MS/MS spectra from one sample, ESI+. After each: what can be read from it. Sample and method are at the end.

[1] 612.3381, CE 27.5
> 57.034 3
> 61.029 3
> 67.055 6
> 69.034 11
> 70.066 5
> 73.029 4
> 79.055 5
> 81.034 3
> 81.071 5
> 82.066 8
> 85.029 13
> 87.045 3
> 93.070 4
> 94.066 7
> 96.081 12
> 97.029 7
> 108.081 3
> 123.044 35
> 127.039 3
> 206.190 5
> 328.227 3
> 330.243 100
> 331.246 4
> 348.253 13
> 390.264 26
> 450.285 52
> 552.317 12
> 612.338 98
C31H50NO11+; most likely C31H49NO11 as [M+H]+. No structure assigned. (p = 0.99).
Assigned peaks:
- m/z 612.338 precursor
- m/z 552.317 C29H46NO9+
- m/z 450.285 C25H40NO6+
- m/z 390.264 C23H36NO4+
- m/z 348.253 C21H34NO3+
- m/z 330.243 C21H32NO2+
- m/z 206.190 C14H24N+
- m/z 123.044 C7H7O2+
- m/z 97.029 C5H5O2+
- m/z 96.081 C6H10N+
- m/z 94.066 C6H8N+
- m/z 85.029 C4H5O2+
- m/z 82.066 C5H8N+
- m/z 81.071 C6H9+
- m/z 79.055 C6H7+
- m/z 70.066 C4H8N+
- m/z 69.034 C4H5O+
- m/z 67.055 C5H7+

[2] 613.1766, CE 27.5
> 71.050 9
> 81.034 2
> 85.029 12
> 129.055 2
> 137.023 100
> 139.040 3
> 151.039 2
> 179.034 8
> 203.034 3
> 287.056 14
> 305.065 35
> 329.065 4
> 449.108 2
Ion formula C27H33O16+; adduct and structure open. (p = 1.00).
Assigned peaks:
- m/z 305.065 C15H13O7+
- m/z 287.056 C15H11O6+
- m/z 179.034 C9H7O4+
- m/z 137.023 C7H5O3+
- m/z 85.029 C4H5O2+
- m/z 71.050 C4H7O+

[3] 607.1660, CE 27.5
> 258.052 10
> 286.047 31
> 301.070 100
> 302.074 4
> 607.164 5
Ion formula C28H31O15+; adduct and structure open. (p = 1.00).
Assigned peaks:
- m/z 607.164 precursor
- m/z 301.070 C16H13O6+
- m/z 286.047 C15H10O6+•

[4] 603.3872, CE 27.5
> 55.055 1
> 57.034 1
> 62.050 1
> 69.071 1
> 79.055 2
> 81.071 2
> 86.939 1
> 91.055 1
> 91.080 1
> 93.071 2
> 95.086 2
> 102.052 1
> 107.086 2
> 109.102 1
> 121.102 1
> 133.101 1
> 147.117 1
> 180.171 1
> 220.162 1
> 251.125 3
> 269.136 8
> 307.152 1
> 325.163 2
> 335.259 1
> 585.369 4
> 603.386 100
C33H56NaO8+; most likely C33H56O8 as [M+Na]+. No structure assigned. (p = 0.97).
Assigned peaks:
- m/z 603.386 precursor
- m/z 335.259 C21H35O3+
- m/z 325.163 C15H26NaO6+
- m/z 307.152 C15H24NaO5+
- m/z 269.136 C12H22NaO5+
- m/z 251.125 C12H20NaO4+
- m/z 147.117 C11H15+
- m/z 133.101 C10H13+
- m/z 121.102 C9H13+
- m/z 109.102 C8H13+
- m/z 107.086 C8H11+
- m/z 95.086 C7H11+
- m/z 93.071 C7H9+
- m/z 91.055 C7H7+
- m/z 81.071 C6H9+
- m/z 79.055 C6H7+
- m/z 69.071 C5H9+
- m/z 57.034 C3H5O+
- m/z 55.055 C4H7+

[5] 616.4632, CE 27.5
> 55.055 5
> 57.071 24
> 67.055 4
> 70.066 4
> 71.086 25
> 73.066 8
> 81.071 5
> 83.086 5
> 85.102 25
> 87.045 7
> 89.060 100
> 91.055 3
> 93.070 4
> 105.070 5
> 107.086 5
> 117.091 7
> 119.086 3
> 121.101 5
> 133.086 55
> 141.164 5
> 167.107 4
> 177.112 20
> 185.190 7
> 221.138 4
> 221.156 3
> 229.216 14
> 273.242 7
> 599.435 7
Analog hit: Polidocanol | CCCCCCCCCCCCOCCOCCOCCOCCOCCOCCOCCOCCOCCO | [M+NH4]+ | delta +15.9949 | +O. (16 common, 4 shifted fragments) Ion C30H66NO11+, neutral C30H62O11. Suggests an extra oxygen (hydroxylated or oxidized form). The link is tentative. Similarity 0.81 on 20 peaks.
Assigned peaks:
- m/z 599.435 C30H63O11+
- m/z 273.242 C16H33O3+
- m/z 229.216 C14H29O2+
- m/z 221.138 C10H21O5+
- m/z 185.190 C12H25O+
- m/z 177.112 C8H17O4+
- m/z 133.086 C6H13O3+
- m/z 117.091 C6H13O2+
- m/z 89.060 C4H9O2+
- m/z 87.045 C4H7O2+
- m/z 85.102 C6H13+
- m/z 83.086 C6H11+
- m/z 73.066 C4H9O+
- m/z 71.086 C5H11+
- m/z 57.071 C4H9+
- m/z 55.055 C4H7+

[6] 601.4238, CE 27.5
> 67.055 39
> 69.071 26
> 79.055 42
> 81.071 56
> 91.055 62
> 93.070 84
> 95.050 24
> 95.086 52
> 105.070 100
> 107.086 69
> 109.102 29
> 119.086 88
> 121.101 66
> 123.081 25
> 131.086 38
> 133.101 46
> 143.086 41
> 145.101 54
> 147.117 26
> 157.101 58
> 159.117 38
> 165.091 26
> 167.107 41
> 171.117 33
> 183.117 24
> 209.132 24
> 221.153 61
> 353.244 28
Ion formula C40H57O4+; adduct and structure open. (p = 0.99).
Assigned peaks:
- m/z 221.153 C14H21O2+
- m/z 209.132 C16H17+
- m/z 183.117 C14H15+
- m/z 171.117 C13H15+
- m/z 167.107 C10H15O2+
- m/z 165.091 C10H13O2+
- m/z 159.117 C12H15+
- m/z 157.101 C12H13+
- m/z 147.117 C11H15+
- m/z 145.101 C11H13+
- m/z 143.086 C11H11+
- m/z 133.101 C10H13+
- m/z 131.086 C10H11+
- m/z 123.081 C8H11O+
- m/z 121.101 C9H13+
- m/z 119.086 C9H11+
- m/z 109.102 C8H13+
- m/z 107.086 C8H11+
- m/z 105.070 C8H9+
- m/z 95.086 C7H11+
- m/z 95.050 C6H7O+
- m/z 93.070 C7H9+
- m/z 91.055 C7H7+
- m/z 81.071 C6H9+
- m/z 79.055 C6H7+
- m/z 69.071 C5H9+
- m/z 67.055 C5H7+

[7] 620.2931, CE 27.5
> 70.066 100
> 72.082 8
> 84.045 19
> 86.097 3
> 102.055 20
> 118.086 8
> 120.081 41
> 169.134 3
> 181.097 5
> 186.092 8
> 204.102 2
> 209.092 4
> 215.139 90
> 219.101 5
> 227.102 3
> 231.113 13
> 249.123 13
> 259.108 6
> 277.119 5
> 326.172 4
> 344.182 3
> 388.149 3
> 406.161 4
C29H42N5O10+; most likely C29H41N5O10 as [M+H]+. No structure assigned. Likely class: Polypeptides. (p = 1.00).
Assigned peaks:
- m/z 406.161 C19H24N3O7+
- m/z 326.172 C15H24N3O5+
- m/z 277.119 C14H17N2O4+
- m/z 259.108 C14H15N2O3+
- m/z 249.123 C13H17N2O3+
- m/z 231.113 C13H15N2O2+
- m/z 219.101 C13H15O3+
- m/z 215.139 C10H19N2O3+
- m/z 209.092 C10H13N2O3+
- m/z 186.092 C12H12NO+
- m/z 181.097 C9H13N2O2+
- m/z 120.081 C8H10N+
- m/z 118.086 C5H12NO2+
- m/z 102.055 C4H8NO2+
- m/z 84.045 C4H6NO+
- m/z 72.082 C4H10N+
- m/z 70.066 C4H8N+
Structure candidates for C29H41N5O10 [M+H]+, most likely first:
- CC(C)C(NC(=O)C1CCCN1C(=O)C(CCC(=O)O)NC(=O)C(Cc1ccccc1)NC(=O)C(N)CCC(=O)O)C(=O)O (in silico) (0.19)
- other (0.81)

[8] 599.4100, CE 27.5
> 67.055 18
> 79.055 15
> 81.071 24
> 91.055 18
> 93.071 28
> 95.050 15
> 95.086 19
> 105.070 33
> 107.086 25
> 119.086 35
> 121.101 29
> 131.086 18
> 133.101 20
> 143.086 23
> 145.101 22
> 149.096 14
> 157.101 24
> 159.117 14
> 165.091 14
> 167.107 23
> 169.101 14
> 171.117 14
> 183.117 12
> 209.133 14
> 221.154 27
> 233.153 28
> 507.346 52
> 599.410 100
Ion formula C40H55O4+; adduct and structure open. (p = 0.96).
Assigned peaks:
- m/z 599.410 precursor
- m/z 507.346 C33H47O4+
- m/z 233.153 C15H21O2+
- m/z 221.154 C14H21O2+
- m/z 209.133 C16H17+
- m/z 183.117 C14H15+
- m/z 171.117 C13H15+
- m/z 169.101 C13H13+
- m/z 167.107 C10H15O2+
- m/z 165.091 C10H13O2+
- m/z 159.117 C12H15+
- m/z 157.101 C12H13+
- m/z 149.096 C10H13O+
- m/z 145.101 C11H13+
- m/z 143.086 C11H11+
- m/z 133.101 C10H13+
- m/z 131.086 C10H11+
- m/z 121.101 C9H13+
- m/z 119.086 C9H11+
- m/z 107.086 C8H11+
- m/z 105.070 C8H9+
- m/z 95.086 C7H11+
- m/z 95.050 C6H7O+
- m/z 93.071 C7H9+
- m/z 91.055 C7H7+
- m/z 81.071 C6H9+
- m/z 79.055 C6H7+
- m/z 67.055 C5H7+

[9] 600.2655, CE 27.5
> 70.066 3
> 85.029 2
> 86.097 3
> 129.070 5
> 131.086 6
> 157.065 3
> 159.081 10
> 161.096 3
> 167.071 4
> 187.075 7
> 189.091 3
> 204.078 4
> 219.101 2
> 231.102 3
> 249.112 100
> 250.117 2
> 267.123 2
C28H42NO13+; most likely C28H38O13 as [M+NH4]+. No structure assigned. (p = 1.00).
Assigned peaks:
- m/z 249.112 C14H17O4+
- m/z 187.075 C12H11O2+
- m/z 167.071 C9H11O3+
- m/z 159.081 C11H11O+
- m/z 131.086 C10H11+
- m/z 129.070 C10H9+
Structure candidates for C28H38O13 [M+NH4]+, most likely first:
- Lyoniresinol 9'-glucoside, COc1cc(C2c3c(cc(OC)c(O)c3OC)CC(CO)C2COC2OC(CO)C(O)C(O)C2O)cc(OC)c1O (0.26)
- Lyoniresinol 9-glucoside, COc1cc(C2c3c(cc(OC)c(O)c3OC)CC(COC3OC(CO)C(O)C(O)C3O)C2CO)cc(OC)c1O (0.07)
- other (0.67)

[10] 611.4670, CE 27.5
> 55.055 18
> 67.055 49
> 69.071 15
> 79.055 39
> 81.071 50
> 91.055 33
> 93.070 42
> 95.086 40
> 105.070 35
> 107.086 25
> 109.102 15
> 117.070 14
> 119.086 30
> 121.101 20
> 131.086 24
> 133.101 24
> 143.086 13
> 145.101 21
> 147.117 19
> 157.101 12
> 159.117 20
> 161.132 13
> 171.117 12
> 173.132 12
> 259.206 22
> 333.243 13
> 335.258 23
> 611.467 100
Ion formula C39H63O5+; adduct and structure open. (p = 0.99).
Assigned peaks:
- m/z 611.467 precursor
- m/z 335.258 C21H35O3+
- m/z 333.243 C21H33O3+
- m/z 259.206 C18H27O+
- m/z 173.132 C13H17+
- m/z 171.117 C13H15+
- m/z 161.132 C12H17+
- m/z 159.117 C12H15+
- m/z 157.101 C12H13+
- m/z 147.117 C11H15+
- m/z 145.101 C11H13+
- m/z 143.086 C11H11+
- m/z 133.101 C10H13+
- m/z 131.086 C10H11+
- m/z 121.101 C9H13+
- m/z 119.086 C9H11+
- m/z 117.070 C9H9+
- m/z 109.102 C8H13+
- m/z 107.086 C8H11+
- m/z 105.070 C8H9+
- m/z 95.086 C7H11+
- m/z 93.070 C7H9+
- m/z 91.055 C7H7+
- m/z 81.071 C6H9+
- m/z 79.055 C6H7+
- m/z 69.071 C5H9+
- m/z 67.055 C5H7+
- m/z 55.055 C4H7+

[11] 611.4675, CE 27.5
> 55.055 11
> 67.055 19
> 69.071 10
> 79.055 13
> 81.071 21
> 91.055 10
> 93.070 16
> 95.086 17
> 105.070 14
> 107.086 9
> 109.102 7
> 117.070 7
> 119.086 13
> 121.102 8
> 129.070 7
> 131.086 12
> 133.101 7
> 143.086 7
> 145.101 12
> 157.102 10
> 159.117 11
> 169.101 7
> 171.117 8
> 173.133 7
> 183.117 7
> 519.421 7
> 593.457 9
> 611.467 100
Ion formula C39H63O5+; adduct and structure open. (p = 0.99).
Assigned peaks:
- m/z 611.467 precursor
- m/z 593.457 C39H61O4+
- m/z 519.421 C36H55O2+
- m/z 183.117 C14H15+
- m/z 173.133 C13H17+
- m/z 171.117 C13H15+
- m/z 169.101 C13H13+
- m/z 159.117 C12H15+
- m/z 157.102 C12H13+
- m/z 145.101 C11H13+
- m/z 143.086 C11H11+
- m/z 133.101 C10H13+
- m/z 131.086 C10H11+
- m/z 129.070 C10H9+
- m/z 121.102 C9H13+
- m/z 119.086 C9H11+
- m/z 117.070 C9H9+
- m/z 109.102 C8H13+
- m/z 107.086 C8H11+
- m/z 105.070 C8H9+
- m/z 95.086 C7H11+
- m/z 93.070 C7H9+
- m/z 91.055 C7H7+
- m/z 81.071 C6H9+
- m/z 79.055 C6H7+
- m/z 69.071 C5H9+
- m/z 67.055 C5H7+
- m/z 55.055 C4H7+

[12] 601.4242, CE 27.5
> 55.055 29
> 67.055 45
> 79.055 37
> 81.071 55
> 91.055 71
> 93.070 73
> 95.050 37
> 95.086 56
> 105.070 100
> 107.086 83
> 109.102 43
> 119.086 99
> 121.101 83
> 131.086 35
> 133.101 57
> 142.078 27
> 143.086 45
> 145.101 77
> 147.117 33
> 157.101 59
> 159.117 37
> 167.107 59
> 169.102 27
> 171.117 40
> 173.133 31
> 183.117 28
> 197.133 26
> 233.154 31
Ion formula C40H57O4+; adduct and structure open. (p = 0.99).
Assigned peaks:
- m/z 233.154 C15H21O2+
- m/z 197.133 C15H17+
- m/z 183.117 C14H15+
- m/z 173.133 C13H17+
- m/z 171.117 C13H15+
- m/z 169.102 C13H13+
- m/z 167.107 C10H15O2+
- m/z 159.117 C12H15+
- m/z 157.101 C12H13+
- m/z 147.117 C11H15+
- m/z 145.101 C11H13+
- m/z 143.086 C11H11+
- m/z 142.078 C11H10+•
- m/z 133.101 C10H13+
- m/z 131.086 C10H11+
- m/z 121.101 C9H13+
- m/z 119.086 C9H11+
- m/z 109.102 C8H13+
- m/z 107.086 C8H11+
- m/z 105.070 C8H9+
- m/z 95.086 C7H11+
- m/z 95.050 C6H7O+
- m/z 93.070 C7H9+
- m/z 91.055 C7H7+
- m/z 81.071 C6H9+
- m/z 79.055 C6H7+
- m/z 67.055 C5H7+
- m/z 55.055 C4H7+

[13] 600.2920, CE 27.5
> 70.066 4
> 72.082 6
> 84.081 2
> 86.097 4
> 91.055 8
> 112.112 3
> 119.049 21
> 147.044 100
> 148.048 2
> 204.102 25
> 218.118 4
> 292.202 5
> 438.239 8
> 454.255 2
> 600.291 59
C31H42N3O9+; most likely C31H41N3O9 as [M+H]+. No structure assigned. (p = 0.97).
Assigned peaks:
- m/z 600.291 precursor
- m/z 438.239 C25H32N3O4+
- m/z 292.202 C16H26N3O2+
- m/z 204.102 C12H14NO2+
- m/z 147.044 C9H7O2+
- m/z 119.049 C8H7O+
- m/z 91.055 C7H7+
- m/z 72.082 C4H10N+
- m/z 70.066 C4H8N+

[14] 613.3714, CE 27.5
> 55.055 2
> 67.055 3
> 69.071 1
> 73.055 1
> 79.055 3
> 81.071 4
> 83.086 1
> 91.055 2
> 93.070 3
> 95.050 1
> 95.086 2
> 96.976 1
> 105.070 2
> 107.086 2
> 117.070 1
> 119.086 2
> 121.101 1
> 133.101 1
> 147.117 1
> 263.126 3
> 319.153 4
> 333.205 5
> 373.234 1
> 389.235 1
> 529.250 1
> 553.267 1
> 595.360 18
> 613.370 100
C34H54NaO8+; most likely C34H54O8 as [M+Na]+. No structure assigned. (p = 0.94).
Assigned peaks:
- m/z 613.370 precursor
- m/z 595.360 C34H52NaO7+
- m/z 373.234 C21H34NaO4+
- m/z 333.205 C18H30NaO4+
- m/z 319.153 C16H24NaO5+
- m/z 263.126 C13H20NaO4+
- m/z 147.117 C11H15+
- m/z 133.101 C10H13+
- m/z 121.101 C9H13+
- m/z 119.086 C9H11+
- m/z 117.070 C9H9+
- m/z 107.086 C8H11+
- m/z 105.070 C8H9+
- m/z 95.086 C7H11+
- m/z 95.050 C6H7O+
- m/z 93.070 C7H9+
- m/z 91.055 C7H7+
- m/z 83.086 C6H11+
- m/z 81.071 C6H9+
- m/z 79.055 C6H7+
- m/z 69.071 C5H9+
- m/z 67.055 C5H7+
- m/z 55.055 C4H7+

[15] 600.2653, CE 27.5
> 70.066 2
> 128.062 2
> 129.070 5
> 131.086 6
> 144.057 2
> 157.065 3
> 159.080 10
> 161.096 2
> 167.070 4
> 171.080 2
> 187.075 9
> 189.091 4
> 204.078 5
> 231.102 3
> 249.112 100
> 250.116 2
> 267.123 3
C28H42NO13+; most likely C28H38O13 as [M+NH4]+. No structure assigned. (p = 1.00).
Assigned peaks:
- m/z 249.112 C14H17O4+
- m/z 187.075 C12H11O2+
- m/z 159.080 C11H11O+
- m/z 131.086 C10H11+
- m/z 129.070 C10H9+
Structure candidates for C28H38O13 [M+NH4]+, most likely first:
- Lyoniresinol 9'-glucoside, COc1cc(C2c3c(cc(OC)c(O)c3OC)CC(CO)C2COC2OC(CO)C(O)C(O)C2O)cc(OC)c1O (0.26)
- Lyoniresinol 9-glucoside, COc1cc(C2c3c(cc(OC)c(O)c3OC)CC(COC3OC(CO)C(O)C(O)C3O)C2CO)cc(OC)c1O (0.07)
- other (0.67)

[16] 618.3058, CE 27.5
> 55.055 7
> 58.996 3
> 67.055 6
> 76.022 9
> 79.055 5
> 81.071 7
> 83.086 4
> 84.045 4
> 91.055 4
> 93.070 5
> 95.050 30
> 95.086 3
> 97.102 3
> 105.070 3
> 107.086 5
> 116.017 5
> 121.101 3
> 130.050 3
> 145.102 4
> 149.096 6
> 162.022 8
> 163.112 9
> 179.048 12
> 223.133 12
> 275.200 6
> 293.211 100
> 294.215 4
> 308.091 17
Ion formula C28H48N3O10S+; adduct and structure open. (p = 0.95).
Assigned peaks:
- m/z 308.091 C10H18N3O6S+
- m/z 293.211 C18H29O3+
- m/z 275.200 C18H27O2+
- m/z 223.133 C13H19O3+
- m/z 179.048 C5H11N2O3S+
- m/z 163.112 C11H15O+
- m/z 162.022 C5H8NO3S+
- m/z 149.096 C10H13O+
- m/z 116.017 C4H6NOS+
- m/z 107.086 C8H11+
- m/z 95.050 C6H7O+
- m/z 93.070 C7H9+
- m/z 91.055 C7H7+
- m/z 83.086 C6H11+
- m/z 81.071 C6H9+
- m/z 79.055 C6H7+
- m/z 76.022 C2H6NS+
- m/z 67.055 C5H7+
- m/z 55.055 C4H7+

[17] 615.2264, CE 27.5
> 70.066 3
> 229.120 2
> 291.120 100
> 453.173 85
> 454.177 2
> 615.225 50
C26H40NaO15+; most likely C26H40O15 as [M+Na]+. No structure assigned. (p = 0.96).
Assigned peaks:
- m/z 615.225 precursor
- m/z 453.173 C20H30NaO10+
- m/z 291.120 C14H20NaO5+

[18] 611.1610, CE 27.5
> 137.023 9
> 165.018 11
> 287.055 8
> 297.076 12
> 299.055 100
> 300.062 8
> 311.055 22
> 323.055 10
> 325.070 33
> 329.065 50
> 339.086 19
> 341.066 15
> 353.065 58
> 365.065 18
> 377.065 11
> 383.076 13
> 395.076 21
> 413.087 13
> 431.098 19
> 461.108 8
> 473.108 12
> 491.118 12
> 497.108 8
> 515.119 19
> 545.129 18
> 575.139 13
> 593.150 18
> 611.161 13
Ion formula C27H31O16+; adduct and structure open. (p = 1.00).
Assigned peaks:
- m/z 611.161 precursor
- m/z 593.150 C27H29O15+
- m/z 575.139 C27H27O14+
- m/z 545.129 C26H25O13+
- m/z 515.119 C25H23O12+
- m/z 497.108 C25H21O11+
- m/z 491.118 C23H23O12+
- m/z 473.108 C23H21O11+
- m/z 461.108 C22H21O11+
- m/z 431.098 C21H19O10+
- m/z 413.087 C21H17O9+
- m/z 383.076 C20H15O8+
- m/z 353.065 C19H13O7+
- m/z 341.066 C18H13O7+
- m/z 339.086 C19H15O6+
- m/z 329.065 C17H13O7+
- m/z 325.070 C18H13O6+
- m/z 323.055 C18H11O6+
- m/z 311.055 C17H11O6+
- m/z 299.055 C16H11O6+
- m/z 297.076 C17H13O5+
- m/z 287.055 C15H11O6+
- m/z 165.018 C8H5O4+
- m/z 137.023 C7H5O3+

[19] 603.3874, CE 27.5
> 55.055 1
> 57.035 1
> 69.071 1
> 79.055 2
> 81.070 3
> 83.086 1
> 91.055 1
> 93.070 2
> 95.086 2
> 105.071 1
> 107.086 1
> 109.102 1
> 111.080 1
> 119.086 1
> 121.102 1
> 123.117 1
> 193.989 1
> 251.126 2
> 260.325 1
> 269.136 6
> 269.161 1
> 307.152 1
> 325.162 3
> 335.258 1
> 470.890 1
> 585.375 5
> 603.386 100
C33H56NaO8+; most likely C33H56O8 as [M+Na]+. No structure assigned. (p = 0.98).
Assigned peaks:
- m/z 603.386 precursor
- m/z 335.258 C21H35O3+
- m/z 325.162 C15H26NaO6+
- m/z 307.152 C15H24NaO5+
- m/z 269.136 C12H22NaO5+
- m/z 251.126 C12H20NaO4+
- m/z 123.117 C9H15+
- m/z 121.102 C9H13+
- m/z 119.086 C9H11+
- m/z 111.080 C7H11O+
- m/z 109.102 C8H13+
- m/z 107.086 C8H11+
- m/z 105.071 C8H9+
- m/z 95.086 C7H11+
- m/z 93.070 C7H9+
- m/z 91.055 C7H7+
- m/z 83.086 C6H11+
- m/z 81.070 C6H9+
- m/z 79.055 C6H7+
- m/z 69.071 C5H9+
- m/z 57.035 C3H5O+
- m/z 55.055 C4H7+

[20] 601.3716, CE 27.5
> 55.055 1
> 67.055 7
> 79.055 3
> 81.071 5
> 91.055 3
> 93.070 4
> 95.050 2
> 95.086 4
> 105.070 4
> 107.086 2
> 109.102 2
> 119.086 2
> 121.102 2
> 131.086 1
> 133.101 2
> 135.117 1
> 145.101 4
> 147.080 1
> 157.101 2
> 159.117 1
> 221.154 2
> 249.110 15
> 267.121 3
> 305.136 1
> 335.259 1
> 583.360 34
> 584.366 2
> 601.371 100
C33H54NaO8+; most likely C33H54O8 as [M+Na]+. No structure assigned. (p = 0.99).
Assigned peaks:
- m/z 601.371 precursor
- m/z 583.360 C33H52NaO7+
- m/z 267.121 C12H20NaO5+
- m/z 249.110 C12H18NaO4+
- m/z 221.154 C14H21O2+
- m/z 159.117 C12H15+
- m/z 157.101 C12H13+
- m/z 145.101 C11H13+
- m/z 135.117 C10H15+
- m/z 133.101 C10H13+
- m/z 121.102 C9H13+
- m/z 119.086 C9H11+
- m/z 109.102 C8H13+
- m/z 107.086 C8H11+
- m/z 105.070 C8H9+
- m/z 95.086 C7H11+
- m/z 95.050 C6H7O+
- m/z 93.070 C7H9+
- m/z 91.055 C7H7+
- m/z 81.071 C6H9+
- m/z 79.055 C6H7+
- m/z 67.055 C5H7+
- m/z 55.055 C4H7+

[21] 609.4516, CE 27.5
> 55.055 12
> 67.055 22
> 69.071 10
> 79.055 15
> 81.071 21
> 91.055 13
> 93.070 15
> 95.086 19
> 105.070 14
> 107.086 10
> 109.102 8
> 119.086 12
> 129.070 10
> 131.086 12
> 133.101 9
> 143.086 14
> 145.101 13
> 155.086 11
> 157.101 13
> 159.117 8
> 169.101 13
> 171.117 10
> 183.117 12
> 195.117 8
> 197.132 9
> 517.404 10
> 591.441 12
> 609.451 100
Ion formula C39H61O5+; adduct and structure open. (p = 0.95).
Assigned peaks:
- m/z 609.451 precursor
- m/z 591.441 C39H59O4+
- m/z 517.404 C36H53O2+
- m/z 197.132 C15H17+
- m/z 195.117 C15H15+
- m/z 183.117 C14H15+
- m/z 171.117 C13H15+
- m/z 169.101 C13H13+
- m/z 159.117 C12H15+
- m/z 157.101 C12H13+
- m/z 155.086 C12H11+
- m/z 145.101 C11H13+
- m/z 143.086 C11H11+
- m/z 133.101 C10H13+
- m/z 131.086 C10H11+
- m/z 129.070 C10H9+
- m/z 119.086 C9H11+
- m/z 109.102 C8H13+
- m/z 107.086 C8H11+
- m/z 105.070 C8H9+
- m/z 95.086 C7H11+
- m/z 93.070 C7H9+
- m/z 91.055 C7H7+
- m/z 81.071 C6H9+
- m/z 79.055 C6H7+
- m/z 69.071 C5H9+
- m/z 67.055 C5H7+
- m/z 55.055 C4H7+

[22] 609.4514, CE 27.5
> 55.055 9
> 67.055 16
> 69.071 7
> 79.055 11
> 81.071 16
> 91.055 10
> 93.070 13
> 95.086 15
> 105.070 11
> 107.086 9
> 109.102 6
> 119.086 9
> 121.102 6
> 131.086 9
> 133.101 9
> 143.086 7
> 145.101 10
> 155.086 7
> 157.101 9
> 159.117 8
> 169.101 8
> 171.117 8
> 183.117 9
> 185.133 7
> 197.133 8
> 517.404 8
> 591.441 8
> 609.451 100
Ion formula C39H61O5+; adduct and structure open. (p = 0.95).
Assigned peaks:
- m/z 609.451 precursor
- m/z 591.441 C39H59O4+
- m/z 517.404 C36H53O2+
- m/z 197.133 C15H17+
- m/z 185.133 C14H17+
- m/z 183.117 C14H15+
- m/z 171.117 C13H15+
- m/z 169.101 C13H13+
- m/z 159.117 C12H15+
- m/z 157.101 C12H13+
- m/z 155.086 C12H11+
- m/z 145.101 C11H13+
- m/z 143.086 C11H11+
- m/z 133.101 C10H13+
- m/z 131.086 C10H11+
- m/z 121.102 C9H13+
- m/z 119.086 C9H11+
- m/z 109.102 C8H13+
- m/z 107.086 C8H11+
- m/z 105.070 C8H9+
- m/z 95.086 C7H11+
- m/z 93.070 C7H9+
- m/z 91.055 C7H7+
- m/z 81.071 C6H9+
- m/z 79.055 C6H7+
- m/z 69.071 C5H9+
- m/z 67.055 C5H7+
- m/z 55.055 C4H7+

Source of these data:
Study organism: Pinellia ternata
Acquired on: Q Exactive
Data set: Reference metabolome of Pinellia ternata, several tissues, redundant spectra removed
